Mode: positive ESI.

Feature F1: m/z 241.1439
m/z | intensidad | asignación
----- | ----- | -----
69.0339 | 34 | C4H5O+ (loss of C9H16O3)
69.0703 | 25 | C5H9+ (loss of C8H12O4)
81.0702 | 23 | C6H9+ (loss of C7H12O4)
83.0494 | 23 | C5H7O+ (loss of C8H14O3)
93.0700 | 34 | C7H9+ (loss of C6H12O4)
95.0857 | 30 | C7H11+ (loss of C6H10O4)
111.0806 | 40 | C7H11O+ (loss of C6H10O3)
129.0548 | 32 | C6H9O3+ (loss of C7H12O)
129.0912 | 43 | C7H13O2+ (loss of C6H8O2)
139.0756 | 22 | C8H11O2+ (loss of C5H10O2)
157.0862 | 31 | C8H13O3+ (loss of C5H8O)
177.1276 | 26 | C12H17O+ (loss of CH2O2 + H2O)
195.1382 | 28 | C12H19O2+ (loss of CH2O2)
241.1439 | 100 | precursor
Annotation: Ion C13H21O4+, likely [M+H]+ of C13H20O4; structure open. Elutes at 168 s.

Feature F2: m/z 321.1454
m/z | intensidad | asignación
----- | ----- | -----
69.0703 | 6 | C5H9+
81.0702 | 6 | C6H9+
86.0967 | 100 | C5H12N+
87.1000 | 5 | 
93.0701 | 5 | C7H9+
121.1013 | 5 | C9H13+
146.0602 | 13 | C9H8NO+ (loss of C7H13NO4)
162.0552 | 99 | C9H8NO2+ (loss of C7H13NO3)
163.0585 | 10 | 
190.0501 | 23 | C10H8NO3+ (loss of C6H13NO2)
207.0765 | 6 | C10H11N2O3+ (loss of C6H10O2)
275.1395 | 76 | C15H19N2O3+ (loss of CH2O2)
276.1431 | 14 | 
285.1239 | 4 | C16H17N2O3+ (loss of 2 H2O)
Annotation: Ion C16H21N2O5+, likely [M+H]+ of C16H20N2O5; structure open. Elutes at 171 s.

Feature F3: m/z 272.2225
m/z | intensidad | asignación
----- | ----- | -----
81.0701 | 7 | C6H9+ (loss of C9H21NO3)
91.8921 | 6 | 
95.0856 | 11 | C7H11+ (loss of C8H19NO3)
107.0857 | 6 | C8H11+ (loss of C7H19NO3)
109.1012 | 5 | C8H13+ (loss of C7H17NO3)
133.0652 | 6 | C9H9O+ (loss of C6H21NO2)
168.0810 | 6 | 
214.0536 | 7 | 
222.1854 | 6 | C14H24NO+ (loss of CH6O2)
228.0481 | 6 | 
254.2116 | 40 | C15H28NO2+ (loss of H2O)
255.2150 | 6 | 
256.1341 | 19 | 
272.2224 | 100 | precursor
Annotation: Composition C15H30NO3+; not identified further. Elutes at 173 s.

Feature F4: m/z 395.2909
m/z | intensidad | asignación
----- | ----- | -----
72.0812 | 26 | C4H10N+
81.0702 | 100 | C6H9+
82.0736 | 7 | 
93.0700 | 7 | C7H9+
95.0856 | 8 | C7H11+
107.0857 | 11 | C8H11+
121.1015 | 8 | C9H13+
125.0964 | 7 | C8H13O+
133.1014 | 8 | C10H13+
315.1961 | 16 | 
341.2118 | 15 | 
359.2223 | 7 | 
377.2806 | 24 | C22H37N2O3+ (loss of H2O)
395.2913 | 19 | precursor
Annotation: Composition C22H39N2O4+; not identified further. Elutes at 174 s.

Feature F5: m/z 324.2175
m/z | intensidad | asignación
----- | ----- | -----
86.0966 | 100 | C5H12N+
91.0544 | 26 | C7H7+
105.0700 | 31 | C8H9+
131.0857 | 27 | C10H11+ (loss of C8H19NO4)
132.1021 | 68 | C6H14NO2+ (loss of C12H16O2)
133.1013 | 92 | C10H13+ (loss of C8H17NO4)
147.1170 | 38 | C11H15+ (loss of C7H15NO4)
149.0963 | 13 | C10H13O+ (loss of C8H17NO3)
151.0756 | 12 | 
151.1120 | 31 | C10H15O+ (loss of C8H15NO3)
175.1119 | 28 | C12H15O+ (loss of C6H15NO3)
193.1225 | 23 | C12H17O2+ (loss of C6H13NO2)
260.2011 | 12 | C17H26NO+ (loss of CH2O2 + H2O)
278.2118 | 13 | C17H28NO2+ (loss of CH2O2)
Annotation: Tentative: JA-L-Ile (C18H29NO4, [M+H]+), CCC=CCC1C(=O)CCC1CC(=O)NC(C(=O)O)C(C)CC, or a close isomer. Elutes at 175 s.

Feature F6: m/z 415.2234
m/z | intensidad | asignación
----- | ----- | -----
72.0812 | 98 | C4H10N+
81.0702 | 16 | C6H9+
85.0286 | 67 | C4H5O2+
107.0493 | 27 | C7H7O+
117.0549 | 20 | C5H9O3+
137.0600 | 47 | C8H9O2+
149.0600 | 15 | C9H9O2+
163.1485 | 15 | C12H19+
167.0705 | 19 | C9H11O3+
220.1336 | 100 | C13H18NO2+ (loss of C10H13NO3)
237.1601 | 79 | C13H21N2O2+ (loss of C10H10O3)
250.1441 | 84 | C14H20NO3+ (loss of C9H11NO2)
267.1708 | 69 | C14H23N2O3+ (loss of C9H8O2)
415.2229 | 30 | precursor
Annotation: Ion C23H31N2O5+, likely [M+H]+ of C23H30N2O5; structure open. Elutes at 175 s.
Chance of each structure for C23H30N2O5 [M+H]+: COc1cc(CCC(=O)NCCCCNC(=O)CCc2ccc(O)cc2)ccc1O (in silico): 0.21 | none of these: 0.79

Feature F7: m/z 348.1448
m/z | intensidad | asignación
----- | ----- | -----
81.0702 | 9 | C6H9+
93.0700 | 9 | C7H9+
107.0493 | 100 | C7H7O+
121.1013 | 9 | C9H13+
142.0865 | 36 | 
189.0548 | 11 | C11H9O3+ (loss of C7H13NO3)
219.1166 | 22 | C17H15+ (loss of CH7NO6)
225.0913 | 78 | C15H13O2+ (loss of C3H9NO4)
226.0948 | 13 | 
267.1020 | 40 | C17H15O3+ (loss of CH7NO3)
277.2168 | 13 | 
285.1125 | 92 | C17H17O4+ (loss of CH5NO2)
286.1158 | 18 | 
295.0967 | 13 | C18H15O4+ (loss of 2 H2O + NH3)
Annotation: Composition C18H22NO6+; not identified further. Elutes at 176 s.

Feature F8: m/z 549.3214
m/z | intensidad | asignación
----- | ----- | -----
70.0656 | 9 | C4H8N+
86.0966 | 11 | C5H12N+
95.0857 | 10 | C7H11+
116.0708 | 33 | C5H10NO2+
120.0810 | 74 | C8H10N+
126.0222 | 100 | C2H8NO3S+
196.0278 | 11 | C5H10NO5S+
208.0642 | 40 | C7H14NO4S+
211.1485 | 11 | C16H19+
335.2374 | 35 | 
343.1659 | 9 | 
353.2478 | 16 | 
460.2519 | 10 | C26H38NO4S+ (loss of H11NO4)
478.2628 | 11 | C26H40NO5S+ (loss of H9NO3)
Annotation: Composition C26H49N2O8S+; not identified further. Another ion of the same compound would help confirm this. Elutes at 177 s.

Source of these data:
Organism: Mus musculus
MS platform: Q Exactive
Study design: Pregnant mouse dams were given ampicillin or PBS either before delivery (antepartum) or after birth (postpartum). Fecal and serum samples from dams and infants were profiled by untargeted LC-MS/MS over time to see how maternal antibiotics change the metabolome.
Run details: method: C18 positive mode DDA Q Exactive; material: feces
Study: Maternal Infant Mouse Antibiotics
